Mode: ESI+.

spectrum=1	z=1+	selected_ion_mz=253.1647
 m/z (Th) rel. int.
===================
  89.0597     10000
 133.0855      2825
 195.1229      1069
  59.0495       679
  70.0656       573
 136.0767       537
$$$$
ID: Likely formula C11H24O6 ([M+H]+, ion C11H25O6+). Eluted at 86 s.
Peak formulas, by exact mass: 195.1229 C8H19O5+ (C3H6O lost); 133.0855 C6H13O3+; 89.0597 C4H9O2+; 59.0495 C3H7O+
Structure candidates for C11H24O6 [M+H]+, most likely first: CC(CO)OCCOCCOCCOCCO (in silico): 0.11; not listed: 0.89

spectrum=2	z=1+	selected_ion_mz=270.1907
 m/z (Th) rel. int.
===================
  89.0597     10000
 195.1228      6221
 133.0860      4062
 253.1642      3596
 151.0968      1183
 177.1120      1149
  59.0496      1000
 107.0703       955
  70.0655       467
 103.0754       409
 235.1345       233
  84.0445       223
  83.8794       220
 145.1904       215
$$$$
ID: Likely formula C11H24O6 ([M+NH4]+, ion C11H28NO6+). Eluted at 89 s.
Peak formulas, by exact mass: 253.1642 C11H25O6+ (NH3 lost); 195.1228 C8H19O5+ (C3H9NO lost); 177.1120 C8H17O4+ (C3H11NO2 lost); 151.0968 C6H15O4+; 133.0860 C6H13O3+; 107.0703 C4H11O3+; 103.0754 C5H11O2+; 89.0597 C4H9O2+; 59.0496 C3H7O+
Structure candidates for C11H24O6 [M+NH4]+, most likely first: CC(CO)OCCOCCOCCOCCO (in silico): 0.10; CC(O)COCCOCCOCCOCCO: 0.10; 2,5,8,11,14-Pentaoxahexadecan-16-ol, COCCOCCOCCOCCOCCO: 0.07; not listed: 0.73

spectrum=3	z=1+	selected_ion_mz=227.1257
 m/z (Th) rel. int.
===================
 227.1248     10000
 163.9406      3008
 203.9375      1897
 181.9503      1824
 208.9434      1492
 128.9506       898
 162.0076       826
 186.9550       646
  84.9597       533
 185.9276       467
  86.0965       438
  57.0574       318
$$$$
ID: Unknown. Eluted at 97 s.

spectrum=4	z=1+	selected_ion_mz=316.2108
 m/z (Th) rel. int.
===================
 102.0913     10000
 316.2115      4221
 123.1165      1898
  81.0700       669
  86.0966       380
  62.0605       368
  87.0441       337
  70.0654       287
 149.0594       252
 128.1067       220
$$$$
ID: Likely formula C16H29NO5 ([M+H]+, ion C16H30NO5+). Eluted at 111 s.
Peak formulas, by exact mass: 316.2115 C16H30NO5+ (precursor); 123.1165 C9H15+; 102.0913 C5H12NO+; 81.0700 C6H9+
Structure candidates for C16H29NO5 [M+H]+, most likely first: COC(=O)CCC(=O)OCCN1C(C)(C)CC(O)CC1(C)C: 0.10; CC1(C)CC(OC(=O)CCCC(=O)O)CC(C)(C)N1CCO (in silico): 0.04; COC(=O)CCC(=O)OC1CC(C)(C)N(CCO)C(C)(C)C1 (in silico): 0.04; not listed: 0.82

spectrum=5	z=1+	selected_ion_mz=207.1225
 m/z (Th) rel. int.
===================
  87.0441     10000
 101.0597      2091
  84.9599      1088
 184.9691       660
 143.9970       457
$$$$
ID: Likely formula C9H18O5 ([M+H]+, ion C9H19O5+). Eluted at 115 s.
Peak formulas, by exact mass: 101.0597 C5H9O2+; 87.0441 C4H7O2+

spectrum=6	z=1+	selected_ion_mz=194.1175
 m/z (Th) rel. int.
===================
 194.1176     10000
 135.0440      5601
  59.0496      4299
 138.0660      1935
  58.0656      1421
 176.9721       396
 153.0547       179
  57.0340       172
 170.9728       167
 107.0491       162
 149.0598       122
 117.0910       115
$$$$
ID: The ion is C11H16NO2+. Eluted at 120 s.
Peak formulas, by exact mass: 194.1176 C11H16NO2+ (precursor); 135.0440 C8H7O2+ (C3H9N lost); 59.0496 C3H7O+; 58.0656 C3H8N+
Structure candidates for C11H16NO2 [M]+, most likely first: (4-carboxyphenyl)methyl-trimethylazanium, C[N+](C)(C)Cc1ccc(C(=O)O)cc1: 0.33; not listed: 0.67

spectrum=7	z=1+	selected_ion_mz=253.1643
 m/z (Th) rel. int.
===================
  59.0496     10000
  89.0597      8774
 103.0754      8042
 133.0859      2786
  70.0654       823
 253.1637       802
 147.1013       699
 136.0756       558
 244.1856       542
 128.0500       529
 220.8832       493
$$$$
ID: Putatively 2,5,8,11,14-Pentaoxahexadecan-16-ol (C11H24O6, [M+H]+): COCCOCCOCCOCCOCCO. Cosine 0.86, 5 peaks. Eluted at 121 s.
Peak formulas, by exact mass: 253.1637 C11H25O6+ (precursor); 147.1013 C7H15O3+ from *CCOCCOCCOC; 133.0859 C6H13O3+; 103.0754 C5H11O2+ from *CCOCCOC; 89.0597 C4H9O2+; 59.0496 C3H7O+

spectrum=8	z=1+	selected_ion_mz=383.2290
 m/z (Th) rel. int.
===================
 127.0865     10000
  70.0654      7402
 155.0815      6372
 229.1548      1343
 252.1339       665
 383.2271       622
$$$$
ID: Likely formula C18H30N4O5 ([M+H]+, ion C18H31N4O5+). Eluted at 123 s.
Peak formulas, by exact mass: 383.2271 C18H31N4O5+ (precursor); 252.1339 C12H18N3O3+; 229.1548 C11H21N2O3+; 155.0815 C7H11N2O2+; 127.0865 C6H11N2O+; 70.0654 C4H8N+
Structure candidates for C18H30N4O5 [M+H]+, most likely first: CC(C)CC(NC(=O)C1CCCN1C(=O)C1CCCN1C(=O)CN)C(=O)O (in silico): 0.10; CCC(C)C(NC(=O)C1CCCN1C(=O)C1CCCN1C(=O)CN)C(=O)O (in silico): 0.06; not listed: 0.84

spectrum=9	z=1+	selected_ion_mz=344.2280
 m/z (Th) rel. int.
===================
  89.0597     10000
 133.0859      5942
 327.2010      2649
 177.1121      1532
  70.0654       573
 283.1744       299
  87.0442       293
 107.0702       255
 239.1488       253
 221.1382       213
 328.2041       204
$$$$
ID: Best structure, with high confidence: heptaethylene glycol, OCCOCCOCCOCCOCCOCCOCCO (C14H30O8, [M+NH4]+). Eluted at 129 s.
Peak formulas, by exact mass: 327.2010 C14H31O8+ (NH3 lost); 177.1121 C8H17O4+ from *CCOCCOCCOCCO; 133.0859 C6H13O3+ from *CCOCCOCCO; 89.0597 C4H9O2+ from *CCOCCO
Structure candidates for C14H30O8 [M+NH4]+, most likely first: heptaethylene glycol, OCCOCCOCCOCCOCCOCCOCCO: 0.96; not listed: 0.04

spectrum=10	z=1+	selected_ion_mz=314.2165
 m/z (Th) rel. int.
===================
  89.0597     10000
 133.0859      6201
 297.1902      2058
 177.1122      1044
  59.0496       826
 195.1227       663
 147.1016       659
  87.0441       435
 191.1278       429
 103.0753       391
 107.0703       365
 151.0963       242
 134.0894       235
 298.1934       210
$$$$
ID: Likely formula C13H28O7 ([M+NH4]+, ion C13H32NO7+). Eluted at 135 s.
Peak formulas, by exact mass: 297.1902 C13H29O7+ (NH3 lost); 195.1227 C8H19O5+; 147.1016 C7H15O3+; 133.0859 C6H13O3+; 89.0597 C4H9O2+; 87.0441 C4H7O2+; 59.0496 C3H7O+
Structure candidates for C13H28O7 [M+NH4]+, most likely first: hexaethylene glycol monomethyl ether, COCCOCCOCCOCCOCCOCCO: 0.30; OCCCOCCOCCOCCOCCOCCO: 0.25; CC(O)COCCOCCOCCOCCOCCO: 0.07; not listed: 0.38

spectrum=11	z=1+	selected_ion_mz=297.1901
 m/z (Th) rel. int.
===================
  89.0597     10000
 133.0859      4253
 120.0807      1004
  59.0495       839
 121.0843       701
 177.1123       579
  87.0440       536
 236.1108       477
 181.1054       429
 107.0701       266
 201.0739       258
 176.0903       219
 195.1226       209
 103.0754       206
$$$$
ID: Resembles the [M+H]+ spectrum of Tetraethyleneglycol monobutyl ether (CCCCOCCOCCOCCOCCO, m/z 251.1853); the precursor differs by +CH2O2. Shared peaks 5, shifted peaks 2. That gives C13H28O7 ([M+H]+). The link is tentative. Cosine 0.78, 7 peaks. Possibly an in-source product of scan 10. Eluted at 137 s.
Peak formulas, by exact mass: 195.1226 C8H19O5+; 177.1123 C8H17O4+; 133.0859 C6H13O3+; 107.0701 C4H11O3+; 103.0754 C5H11O2+; 89.0597 C4H9O2+; 87.0440 C4H7O2+; 59.0495 C3H7O+

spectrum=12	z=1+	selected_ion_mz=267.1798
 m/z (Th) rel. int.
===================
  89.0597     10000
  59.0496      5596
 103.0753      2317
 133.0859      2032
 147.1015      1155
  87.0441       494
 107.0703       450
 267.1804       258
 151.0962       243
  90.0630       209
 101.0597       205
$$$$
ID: The ion is C12H27O6+. Eluted at 140 s.
Peak formulas, by exact mass: 267.1804 C12H27O6+ (precursor); 147.1015 C7H15O3+; 133.0859 C6H13O3+; 107.0703 C4H11O3+; 103.0753 C5H11O2+; 89.0597 C4H9O2+; 87.0441 C4H7O2+; 59.0496 C3H7O+

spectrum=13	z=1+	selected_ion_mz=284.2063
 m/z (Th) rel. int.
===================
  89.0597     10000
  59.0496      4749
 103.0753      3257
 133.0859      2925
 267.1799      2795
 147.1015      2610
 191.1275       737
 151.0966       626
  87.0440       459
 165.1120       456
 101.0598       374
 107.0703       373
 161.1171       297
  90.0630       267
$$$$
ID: Likely formula C12H26O6 ([M+NH4]+, ion C12H30NO6+). Eluted at 141 s.
Peak formulas, by exact mass: 267.1799 C12H27O6+ (NH3 lost); 191.1275 C9H19O4+ (C3H11NO2 lost); 165.1120 C7H17O4+; 151.0966 C6H15O4+; 147.1015 C7H15O3+; 133.0859 C6H13O3+; 103.0753 C5H11O2+; 89.0597 C4H9O2+; 87.0440 C4H7O2+; 59.0496 C3H7O+
Structure candidates for C12H26O6 [M+NH4]+, most likely first: CC(CO)OCC(C)OCCOCCOCCO (in silico): 0.05; CC(O)COC(C)COCCOCCOCCO (in silico): 0.05; COCCOCCOCCOCCOC(C)CO: 0.03; not listed: 0.87

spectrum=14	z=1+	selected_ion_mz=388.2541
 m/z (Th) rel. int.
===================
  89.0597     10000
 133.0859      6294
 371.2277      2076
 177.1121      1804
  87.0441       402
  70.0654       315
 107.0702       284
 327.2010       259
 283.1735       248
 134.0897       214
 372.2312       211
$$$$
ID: Best structure, with high confidence: Octaethylene glycol, OCCOCCOCCOCCOCCOCCOCCOCCO (C16H34O9, [M+NH4]+). Eluted at 147 s.
Peak formulas, by exact mass: 371.2277 C16H35O9+ (NH3 lost); 177.1121 C8H17O4+ from *CCOCCOCCOCCO; 133.0859 C6H13O3+ from *CCOCCOCCO; 89.0597 C4H9O2+ from *CCOCCO; 87.0441 C4H7O2+
Structure candidates for C16H34O9 [M+NH4]+, most likely first: Octaethylene glycol, OCCOCCOCCOCCOCCOCCOCCOCCO: 0.90; not listed: 0.10

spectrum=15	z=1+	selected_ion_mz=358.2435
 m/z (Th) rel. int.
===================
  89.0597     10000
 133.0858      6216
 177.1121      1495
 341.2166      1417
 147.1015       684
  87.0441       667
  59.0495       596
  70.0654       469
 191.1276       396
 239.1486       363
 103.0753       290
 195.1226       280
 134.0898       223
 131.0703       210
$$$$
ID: Likely formula C15H32O8 ([M+NH4]+, ion C15H36NO8+). Eluted at 150 s.
Peak formulas, by exact mass: 341.2166 C15H33O8+ (NH3 lost); 177.1121 C8H17O4+; 147.1015 C7H15O3+; 133.0858 C6H13O3+; 89.0597 C4H9O2+; 87.0441 C4H7O2+; 59.0495 C3H7O+
Structure candidates for C15H32O8 [M+NH4]+, most likely first: COCCOCCOCCOCCOCCOCCOCCO: 0.30; OCCCOCCOCCOCCOCCOCCOCCO: 0.19; CC(O)COCCOCCOCCOCCOCCOCCO: 0.17; CC(CO)OCCOCCOCCOCCOCCOCCO (in silico): 0.03; not listed: 0.31

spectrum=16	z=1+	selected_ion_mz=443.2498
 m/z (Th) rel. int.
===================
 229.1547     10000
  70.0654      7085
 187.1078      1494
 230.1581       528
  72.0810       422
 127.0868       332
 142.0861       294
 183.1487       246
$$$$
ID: Likely formula C20H34N4O7 ([M+H]+, ion C20H35N4O7+). Eluted at 154 s.
Peak formulas, by exact mass: 229.1547 C11H21N2O3+; 187.1078 C8H15N2O3+; 72.0810 C4H10N+; 70.0654 C4H8N+
Structure candidates for C20H34N4O7 [M+H]+, most likely first: CC(C)CC(NC(=O)C1CCCN1C(=O)C(NC(=O)C(N)CC(=O)O)C(C)C)C(=O)O (in silico): 0.07; CCC(C)C(NC(=O)C1CCCN1C(=O)C(NC(=O)C(N)CC(=O)O)C(C)C)C(=O)O (in silico): 0.04; not listed: 0.89

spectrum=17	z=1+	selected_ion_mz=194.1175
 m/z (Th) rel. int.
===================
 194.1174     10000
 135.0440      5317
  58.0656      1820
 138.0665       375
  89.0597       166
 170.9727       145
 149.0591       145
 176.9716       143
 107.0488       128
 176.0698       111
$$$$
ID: The ion is C11H16NO2+. May be an in-source fragment. Eluted at 155 s.
Peak formulas, by exact mass: 194.1174 C11H16NO2+ (precursor); 135.0440 C8H7O2+ (C3H9N lost); 58.0656 C3H8N+

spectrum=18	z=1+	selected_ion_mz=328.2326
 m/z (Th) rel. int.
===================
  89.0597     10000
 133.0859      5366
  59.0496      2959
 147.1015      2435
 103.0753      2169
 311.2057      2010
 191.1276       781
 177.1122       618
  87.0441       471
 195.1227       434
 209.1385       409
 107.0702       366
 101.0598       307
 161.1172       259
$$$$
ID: Likely formula C14H30O7 ([M+NH4]+, ion C14H34NO7+). Class: Organooxygen compounds. Eluted at 156 s.
Peak formulas, by exact mass: 311.2057 C14H31O7+ (NH3 lost); 209.1385 C9H21O5+; 195.1227 C8H19O5+; 177.1122 C8H17O4+; 147.1015 C7H15O3+; 133.0859 C6H13O3+; 103.0753 C5H11O2+; 89.0597 C4H9O2+; 87.0441 C4H7O2+; 59.0496 C3H7O+
Structure candidates for C14H30O7 [M+NH4]+, most likely first: OCCCOCCOCCOCCOCCOCCCO: 0.10; OCCCOCCCOCCOCCOCCOCCO (in silico): 0.05; CC(O)COC(C)COCCOCCOCCOCCO (in silico): 0.04; not listed: 0.81

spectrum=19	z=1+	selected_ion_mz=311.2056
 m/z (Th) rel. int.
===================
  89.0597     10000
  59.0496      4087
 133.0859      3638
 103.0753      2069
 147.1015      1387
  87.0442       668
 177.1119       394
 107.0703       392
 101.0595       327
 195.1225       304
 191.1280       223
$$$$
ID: Likely formula C14H30O7 ([M+H]+, ion C14H31O7+). Eluted at 156 s.
Peak formulas, by exact mass: 147.1015 C7H15O3+; 133.0859 C6H13O3+; 103.0753 C5H11O2+; 89.0597 C4H9O2+; 87.0442 C4H7O2+; 59.0496 C3H7O+
Structure candidates for C14H30O7 [M+H]+, most likely first: CC(O)COC(C)COCCOCCOCCOCCO (in silico): 0.08; CC(CO)OCC(C)OCCOCCOCCOCCO (in silico): 0.07; CC(O)COCCOCCOCCOCCOCC(C)O (in silico): 0.03; not listed: 0.82

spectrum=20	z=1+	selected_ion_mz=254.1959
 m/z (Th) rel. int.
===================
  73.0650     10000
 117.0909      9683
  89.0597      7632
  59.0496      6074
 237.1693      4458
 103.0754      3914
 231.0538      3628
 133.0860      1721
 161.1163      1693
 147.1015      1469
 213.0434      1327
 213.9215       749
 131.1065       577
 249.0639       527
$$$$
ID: Likely formula C11H24O5 ([M+NH4]+, ion C11H28NO5+). Eluted at 157 s.
Peak formulas, by exact mass: 237.1693 C11H25O5+ (NH3 lost); 161.1163 C8H17O3+ (C3H11NO2 lost); 133.0860 C6H13O3+; 131.1065 C7H15O2+; 117.0909 C6H13O2+; 103.0754 C5H11O2+; 89.0597 C4H9O2+; 73.0650 C4H9O+; 59.0496 C3H7O+
Structure candidates for C11H24O5 [M+NH4]+, most likely first: 1-[2-[2-(2-ethoxyethoxy)ethoxy]ethoxy]-2-methoxyethane, CCOCCOCCOCCOCCOC: 0.30; not listed: 0.70

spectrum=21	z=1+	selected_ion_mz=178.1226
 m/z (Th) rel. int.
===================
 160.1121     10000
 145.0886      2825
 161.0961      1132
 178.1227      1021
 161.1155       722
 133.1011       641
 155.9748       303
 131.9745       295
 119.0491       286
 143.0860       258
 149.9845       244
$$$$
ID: Likely formula C11H15NO ([M+H]+, ion C11H16NO+). Eluted at 158 s.
Peak formulas, by exact mass: 178.1227 C11H16NO+ (precursor); 161.0961 C11H13O+ (NH3 lost); 160.1121 C11H14N+ (H2O lost); 145.0886 C10H11N+•; 133.1011 C10H13+ (CH3NO lost)

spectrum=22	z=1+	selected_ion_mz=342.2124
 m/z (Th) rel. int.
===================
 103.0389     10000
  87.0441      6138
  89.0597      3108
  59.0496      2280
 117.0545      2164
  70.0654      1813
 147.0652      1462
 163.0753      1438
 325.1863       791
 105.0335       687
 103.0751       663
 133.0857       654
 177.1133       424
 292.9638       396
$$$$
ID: Likely formula C14H28O8 ([M+NH4]+, ion C14H32NO8+). Eluted at 159 s.
Peak formulas, by exact mass: 325.1863 C14H29O8+ (NH3 lost); 163.0753 C10H11O2+; 147.0652 C6H11O4+; 133.0857 C6H13O3+; 117.0545 C5H9O3+; 105.0335 C7H5O+; 103.0751 C5H11O2+; 103.0389 C4H7O3+; 89.0597 C4H9O2+; 87.0441 C4H7O2+; 59.0496 C3H7O+
Structure candidates for C14H28O8 [M+NH4]+, most likely first: COCCOCCOCCOCCOCCOCC(=O)OC: 0.19; formylmethyl hexaethylene glycol, O=CCOCCOCCOCCOCCOCCOCCO: 0.04; COC(=O)CCOCCOCCOCCOCCOCCO: 0.04; not listed: 0.73

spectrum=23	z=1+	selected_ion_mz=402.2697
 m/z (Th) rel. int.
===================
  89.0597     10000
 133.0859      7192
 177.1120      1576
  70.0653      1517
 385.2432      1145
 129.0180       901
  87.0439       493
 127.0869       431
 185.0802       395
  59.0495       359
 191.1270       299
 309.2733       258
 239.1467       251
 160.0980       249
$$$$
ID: Likely formula C17H36O9 ([M+NH4]+, ion C17H40NO9+). Eluted at 161 s.
Peak formulas, by exact mass: 385.2432 C17H37O9+ (NH3 lost); 177.1120 C8H17O4+; 133.0859 C6H13O3+; 129.0180 C5H5O4+; 89.0597 C4H9O2+; 87.0439 C4H7O2+
Structure candidates for C17H36O9 [M+NH4]+, most likely first: COCCOCCOCCOCCOCCOCCOCCOCCO: 0.23; OCCOCCOCCOCCCOCCOCCOCCOCCO (in silico): 0.06; OCCOCCOCCCOCCOCCOCCOCCOCCO (in silico): 0.03; not listed: 0.68

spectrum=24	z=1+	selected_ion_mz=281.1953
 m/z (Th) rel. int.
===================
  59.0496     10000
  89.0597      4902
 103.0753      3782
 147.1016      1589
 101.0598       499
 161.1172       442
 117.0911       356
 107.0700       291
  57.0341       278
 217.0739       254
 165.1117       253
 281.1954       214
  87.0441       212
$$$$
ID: Likely formula C13H28O6 ([M+H]+, ion C13H29O6+). Eluted at 161 s.
Peak formulas, by exact mass: 281.1954 C13H29O6+ (precursor); 161.1172 C8H17O3+; 147.1016 C7H15O3+; 103.0753 C5H11O2+; 101.0598 C5H9O2+; 89.0597 C4H9O2+; 59.0496 C3H7O+

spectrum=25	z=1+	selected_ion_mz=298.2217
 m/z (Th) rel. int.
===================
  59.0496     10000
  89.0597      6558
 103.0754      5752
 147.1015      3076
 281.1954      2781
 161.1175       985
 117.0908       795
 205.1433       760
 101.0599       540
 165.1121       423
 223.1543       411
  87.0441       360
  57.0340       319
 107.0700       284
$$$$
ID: Likely formula C13H28O6 ([M+NH4]+, ion C13H32NO6+). Eluted at 162 s.
Peak formulas, by exact mass: 281.1954 C13H29O6+ (NH3 lost); 223.1543 C10H23O5+ (C3H9NO lost); 205.1433 C10H21O4+ (C3H11NO2 lost); 165.1121 C7H17O4+; 161.1175 C8H17O3+; 147.1015 C7H15O3+; 117.0908 C6H13O2+; 103.0754 C5H11O2+; 101.0599 C5H9O2+; 89.0597 C4H9O2+; 59.0496 C3H7O+
Structure candidates for C13H28O6 [M+NH4]+, most likely first: COCCOCCCOCCOCCOCCOC (in silico): 0.09; OCCCOCCCOCCCOCCOCCO (in silico): 0.03; not listed: 0.88

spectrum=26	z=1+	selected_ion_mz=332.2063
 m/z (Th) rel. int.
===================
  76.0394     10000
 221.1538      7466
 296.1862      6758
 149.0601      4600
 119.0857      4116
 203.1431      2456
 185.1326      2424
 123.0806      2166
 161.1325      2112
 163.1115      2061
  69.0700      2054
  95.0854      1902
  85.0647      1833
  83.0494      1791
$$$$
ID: Likely formula C16H29NO6 ([M+H]+, ion C16H30NO6+). Eluted at 163 s.
Peak formulas, by exact mass: 296.1862 C16H26NO4+ (2 H2O lost); 221.1538 C14H21O2+; 203.1431 C14H19O+; 185.1326 C14H17+; 163.1115 C11H15O+; 161.1325 C12H17+; 149.0601 C9H9O2+; 123.0806 C8H11O+; 119.0857 C9H11+; 95.0854 C7H11+; 85.0647 C5H9O+; 83.0494 C5H7O+; 76.0394 C2H6NO2+; 69.0700 C5H9+

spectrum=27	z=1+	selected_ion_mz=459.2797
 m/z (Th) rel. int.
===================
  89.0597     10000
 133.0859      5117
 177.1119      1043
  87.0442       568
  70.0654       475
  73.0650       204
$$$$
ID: Best structure, with high confidence: decaethylene glycol, OCCOCCOCCOCCOCCOCCOCCOCCOCCOCCO (C20H42O11, [M+H]+). Eluted at 165 s.
Peak formulas, by exact mass: 177.1119 C8H17O4+ from *CCOCCOCCOCCO; 133.0859 C6H13O3+ from *CCOCCOCCO; 89.0597 C4H9O2+ from *CCOCCO; 87.0442 C4H7O2+
Structure candidates for C20H42O11 [M+H]+, most likely first: decaethylene glycol, OCCOCCOCCOCCOCCOCCOCCOCCOCCOCCO: 0.91; not listed: 0.09

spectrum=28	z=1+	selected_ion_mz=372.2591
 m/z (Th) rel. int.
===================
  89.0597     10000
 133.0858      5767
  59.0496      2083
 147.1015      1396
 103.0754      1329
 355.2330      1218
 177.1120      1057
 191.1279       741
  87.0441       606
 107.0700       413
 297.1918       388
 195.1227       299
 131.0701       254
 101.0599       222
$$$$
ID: Likely formula C16H34O8 ([M+NH4]+, ion C16H38NO8+). Eluted at 166 s.
Peak formulas, by exact mass: 355.2330 C16H35O8+ (NH3 lost); 191.1279 C9H19O4+; 177.1120 C8H17O4+; 147.1015 C7H15O3+; 133.0858 C6H13O3+; 107.0700 C4H11O3+; 103.0754 C5H11O2+; 89.0597 C4H9O2+; 87.0441 C4H7O2+; 59.0496 C3H7O+
Structure candidates for C16H34O8 [M+NH4]+, most likely first: COCCOCCOCCOCCOCCOCCOCCOC: 0.08; CC(O)COC(C)COCCOCCOCCOCCOCCO (in silico): 0.06; OCCCOCCOCCOCCOCCOCCOCCCO: 0.04; not listed: 0.82

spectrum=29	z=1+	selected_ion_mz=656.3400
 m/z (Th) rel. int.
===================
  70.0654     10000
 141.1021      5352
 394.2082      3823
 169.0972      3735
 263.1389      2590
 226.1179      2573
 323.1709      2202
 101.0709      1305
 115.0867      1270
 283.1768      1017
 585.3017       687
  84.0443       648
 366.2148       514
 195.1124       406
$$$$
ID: Likely formula C32H45N7O8 ([M+H]+, ion C32H46N7O8+). Eluted at 167 s.
Peak formulas, by exact mass: 585.3017 C29H41N6O7+ (C3H5NO lost); 394.2082 C18H28N5O5+; 283.1768 C13H23N4O3+; 263.1389 C14H19N2O3+; 226.1179 C10H16N3O3+; 195.1124 C10H15N2O2+; 169.0972 C8H13N2O2+; 141.1021 C7H13N2O+; 115.0867 C5H11N2O+; 101.0709 C4H9N2O+; 84.0443 C4H6NO+; 70.0654 C4H8N+
Structure candidates for C32H45N7O8 [M+H]+, most likely first: CC(N)C(=O)N1CCCC1C(=O)N1CCCC1C(=O)NC(CCC(N)=O)C(=O)N1CCCC1C(=O)NC(Cc1ccccc1)C(=O)O (in silico): 0.22; not listed: 0.78

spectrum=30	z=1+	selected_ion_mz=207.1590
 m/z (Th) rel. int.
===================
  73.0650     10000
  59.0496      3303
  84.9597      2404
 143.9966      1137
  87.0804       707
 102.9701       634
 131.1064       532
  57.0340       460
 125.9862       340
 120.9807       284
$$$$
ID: Likely formula C10H22O4 ([M+H]+, ion C10H23O4+). Eluted at 168 s.
Peak formulas, by exact mass: 131.1064 C7H15O2+ (C3H8O2 lost); 87.0804 C5H11O+; 73.0650 C4H9O+; 59.0496 C3H7O+; 57.0340 C3H5O+
Structure candidates for C10H22O4 [M+H]+, most likely first: 3-[3-(3-methoxypropoxy)propoxy]propan-1-ol, COCCCOCCCOCCCO: 0.18; COCC(C)OCC(C)OCC(C)O: 0.12; not listed: 0.70

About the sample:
Species: Homo sapiens
Instrument: Q Exactive
Time: 16:00 h
Extract: 80% methanol
Material: saliva
Study: SEED - Saliva Dataset
Repository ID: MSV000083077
